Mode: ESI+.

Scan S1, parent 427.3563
(68.041 3)
(81.070 6) "C6H9+"
(95.086 19) "C7H11+"
(105.070 4) "C8H9+"
(107.086 7) "C8H11+"
(109.101 8) "C8H13+"
(119.085 7) "C9H11+"
(121.101 10) "C9H13+"
(133.101 7) "C10H13+"
(135.117 14) "C10H15+"
(142.171 4)
(147.116 5) "C11H15+"
(149.132 14) "C11H17+"
(159.117 5) "C12H15+"
(161.132 8) "C12H17+"
(163.148 18) "C12H19+"
(175.147 17) "C13H19+"
(176.914 4)
(177.164 20) "C13H21+"
(187.147 12) "C14H19+"
(189.164 10) "C14H21+"
(191.180 22) "C14H23+"
(195.138 5) "C12H19O2+"
(201.164 9) "C15H21+"
(203.179 100) "C15H23+"
(205.158 22) "C14H21O+"
(205.195 5) "C15H25+"
(207.172 4)
(215.179 4) "C16H23+"
(219.174 5) "C15H23O+"
(223.169 16) "C14H23O2+"
(409.345 20) "C29H45O+"
(427.359 18) "C29H47O2+ precursor"
Composition C29H47O2+; not identified further. Estimated probability 1.00. RT = 6.4 min

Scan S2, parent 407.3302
(81.070 5) "C6H9+"
(95.086 11) "C7H11+"
(105.070 4) "C8H9+"
(107.086 9) "C8H11+"
(109.101 8) "C8H13+"
(119.086 7) "C9H11+"
(121.101 11) "C9H13+"
(133.101 7) "C10H13+"
(135.117 6) "C10H15+"
(145.101 12) "C11H13+"
(147.117 7) "C11H15+"
(149.132 18) "C11H17+"
(159.117 10) "C12H15+"
(161.132 6) "C12H17+"
(163.111 10) "C11H15O+"
(163.148 16) "C12H19+"
(173.132 11) "C13H17+"
(175.148 21) "C13H19+"
(177.163 33) "C13H21+"
(185.133 4) "C14H17+"
(187.148 63) "C14H19+"
(189.164 21) "C14H21+"
(191.143 5) "C13H19O+"
(199.148 6) "C15H19+"
(201.163 83) "C15H21+"
(203.179 16) "C15H23+"
(205.158 100) "C14H21O+"
(207.174 7) "C14H23O+"
(213.164 5) "C16H21+"
(215.179 6) "C16H23+"
(217.158 5) "C15H21O+"
(231.174 7) "C16H23O+"
(233.190 6) "C16H25O+"
(241.195 4) "C18H25+"
(389.319 11) "C29H41+"
(407.330 87) "C29H43O+ precursor"
Composition C29H43O+; not identified further. Estimated probability 0.97. RT = 6.4 min

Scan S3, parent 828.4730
(71.050 28) "C4H7O+"
(83.050 22) "C5H7O+"
(85.029 100) "C4H5O2+"
(87.045 7) "C4H7O2+"
(97.028 8) "C5H5O2+"
(111.044 34) "C6H7O2+"
(117.055 7) "C5H9O3+"
(129.055 63) "C6H9O3+"
(141.018 71) "C6H5O4+"
(147.065 51) "C6H11O4+"
(159.028 20) "C6H7O5+"
(161.045 8) "C6H9O5+"
(163.061 9) "C6H11O5+"
(171.066 10) "C8H11O4+"
(177.164 10) "C13H21+"
(187.148 16) "C14H19+"
(189.163 15) "C14H21+"
(191.179 9) "C14H23+"
(201.163 45) "C15H21+"
(203.179 36) "C15H23+"
(205.158 92) "C14H21O+"
(207.173 9) "C14H23O+"
(219.174 13) "C15H23O+"
(223.168 7) "C14H23O2+"
(247.168 11) "C16H23O2+"
(269.066 10) "C12H13O7+"
(287.075 11) "C12H15O8+"
(305.086 19) "C12H17O9+"
(389.324 7) "C22H45O5+"
(407.332 46) "C29H43O+"
(409.348 13) "C29H45O+"
(425.342 15) "C29H45O2+"
(435.326 34) "C30H43O2+"
(453.335 53) "C30H45O3+"
(471.344 11) "C30H47O4+"
(713.162 7)
Likely formula C42H66O15 ([M+NH4]+, ion C42H70NO15+). Estimated probability 0.99. RT = 6.4 min

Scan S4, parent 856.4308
(85.029 79) "C4H5O2+"
(111.081 8) "C7H11O+"
(119.086 10) "C9H11+"
(129.018 32) "C5H5O4+"
(141.018 26) "C6H5O4+"
(147.028 51) "C5H7O5+"
(147.116 8) "C11H15+"
(149.133 15) "C11H17+"
(157.014 15) "C6H5O5+"
(159.029 15) "C6H7O5+"
(161.133 8) "C12H17+"
(175.024 22) "C6H7O6+"
(175.149 8)
(177.040 9) "C6H9O6+"
(177.164 9) "C13H21+"
(187.148 11) "C14H19+"
(189.164 17) "C14H21+"
(201.164 23) "C15H21+"
(203.180 25) "C15H23+"
(205.159 28) "C14H21O+"
(213.165 8)
(217.159 9) "C15H21O+"
(247.170 15) "C16H23O2+"
(259.170 9) "C17H23O2+"
(305.050 14) "C11H13O10+"
(333.044 40) "C12H13O11+"
(351.055 100) "C12H15O12+"
(351.095 8)
(389.319 9) "C29H41+"
(395.292 8) "C27H39O2+"
(407.331 20) "C29H43O+"
(425.340 10) "C29H45O2+"
(435.325 54) "C30H43O2+"
(453.336 57) "C30H45O3+"
(471.344 10) "C30H47O4+"
(747.088 8)
Likely formula C42H62O17 ([M+NH4]+, ion C42H66NO17+). Estimated probability 0.99. RT = 6.8 min

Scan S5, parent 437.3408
(81.070 9) "C6H9+"
(95.085 23) "C7H11+"
(107.085 5) "C8H11+"
(109.101 8) "C8H13+"
(116.909 4)
(119.085 6) "C9H11+"
(121.101 10) "C9H13+"
(123.117 12) "C9H15+"
(133.101 18) "C10H13+"
(135.117 9) "C10H15+"
(137.132 16) "C10H17+"
(149.132 24) "C11H17+"
(151.149 7) "C11H19+"
(161.132 9) "C12H17+"
(163.148 5) "C12H19+"
(175.148 9) "C13H19+"
(177.163 23) "C13H21+"
(187.147 6) "C14H19+"
(189.164 18) "C14H21+"
(191.179 23) "C14H23+"
(201.164 45) "C15H21+"
(203.179 34) "C15H23+"
(213.162 9) "C16H21+"
(215.178 8) "C16H23+"
(241.193 7)
(243.211 7) "C18H27+"
(247.169 23) "C16H23O2+"
(253.194 6) "C19H25+"
(255.210 7) "C19H27+"
(259.169 19) "C17H23O2+"
(285.184 6) "C19H25O2+"
(287.199 7) "C19H27O2+"
(299.200 15) "C20H27O2+"
(353.245 5)
(391.336 28) "C29H43+"
(437.341 100) "C30H45O2+ precursor"
Composition C30H45O2+; not identified further. Estimated probability 1.00. RT = 7.3 min

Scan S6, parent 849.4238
(292.833 5)
(345.078 13) "C12H18NaO10+"
(446.868 5)
(527.333 100) "C30H48NaO6+"
(618.181 5)
(645.411 6)
(673.394 10)
(849.421 98) "C42H66NaO16+ precursor"
Composition C42H66NaO16+; not identified further. Estimated probability 0.96. RT = 6.0 min

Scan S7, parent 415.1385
(62.909 4)
(107.049 11) "C7H7O+"
(119.086 14) "C9H11+"
(167.070 100) "C9H11O3+"
(181.049 39) "C9H9O4+"
(201.054 21) "C12H9O3+"
(205.085 10) "C12H13O3+"
(225.892 4)
(233.080 40) "C13H13O4+"
(286.938 4)
(387.143 33) "C21H23O7+"
(415.135 5) "C22H23O8+ precursor"
Composition C22H23O8+; not identified further. Estimated probability 0.99. RT = 6.6 min

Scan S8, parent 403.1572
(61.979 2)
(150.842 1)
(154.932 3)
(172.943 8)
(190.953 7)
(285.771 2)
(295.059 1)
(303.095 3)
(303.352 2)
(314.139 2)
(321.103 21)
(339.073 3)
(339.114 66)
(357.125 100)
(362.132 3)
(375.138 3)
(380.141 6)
Not annotated. RT = 6.6 min

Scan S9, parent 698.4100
(107.086 7) "C8H11+"
(125.096 21) "C8H13O+"
(175.146 7)
(185.132 12) "C14H17+"
(187.148 23) "C14H19+"
(189.163 9) "C14H21+"
(191.143 10) "C13H19O+"
(201.163 16) "C15H21+"
(203.179 9) "C15H23+"
(205.158 8) "C14H21O+"
(213.163 10) "C16H21+"
(219.173 13) "C15H23O+"
(221.154 9) "C14H21O2+"
(249.148 21) "C15H21O3+"
(313.212 6)
(404.942 7)
(405.314 35)
(407.330 13) "C29H43O+"
(423.324 23) "C29H43O2+"
(433.308 22)
(451.321 48)
(469.331 100) "C30H45O4+"
(487.334 8)
Likely formula C36H56O12 ([M+NH4]+, ion C36H60NO12+). Estimated probability 0.99. RT = 6.2 min

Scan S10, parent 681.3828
(95.086 13) "C7H11+"
(107.086 12) "C8H11+"
(109.101 11) "C8H13+"
(119.085 15) "C9H11+"
(141.018 19) "C6H5O4+"
(145.101 11) "C11H13+"
(147.116 14) "C11H15+"
(149.132 26) "C11H17+"
(159.117 15) "C12H15+"
(161.132 16) "C12H17+"
(163.148 11) "C12H19+"
(173.132 18) "C13H17+"
(175.148 21) "C13H19+"
(187.148 49) "C14H19+"
(189.163 18) "C14H21+"
(199.147 25) "C15H19+"
(201.163 45) "C15H21+"
(203.142 14) "C14H19O+"
(205.158 19) "C14H21O+"
(213.163 20) "C16H21+"
(217.157 14) "C15H21O+"
(219.173 14) "C15H23O+"
(221.153 10) "C14H21O2+"
(245.153 14) "C16H21O2+"
(247.170 12) "C16H23O2+"
(249.147 19) "C15H21O3+"
(259.169 12) "C17H23O2+"
(367.299 11) "C26H39O+"
(387.304 31)
(395.293 38) "C27H39O2+"
(405.314 91) "C29H41O+"
(413.306 12) "C27H41O3+"
(423.325 46) "C29H43O2+"
(433.309 77)
(451.320 100) "C30H43O3+"
(469.331 36) "C30H45O4+"
Likely formula C36H56O12 ([M+H]+, ion C36H57O12+). Estimated probability 0.97. RT = 6.0 min

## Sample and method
Species: Gardenia jasminoides
Acquired on: Orbitrap Fusion
Material: stem
Setting: botanical garden, adult live plants
Project: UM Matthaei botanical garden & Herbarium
Tags: Plant peptides
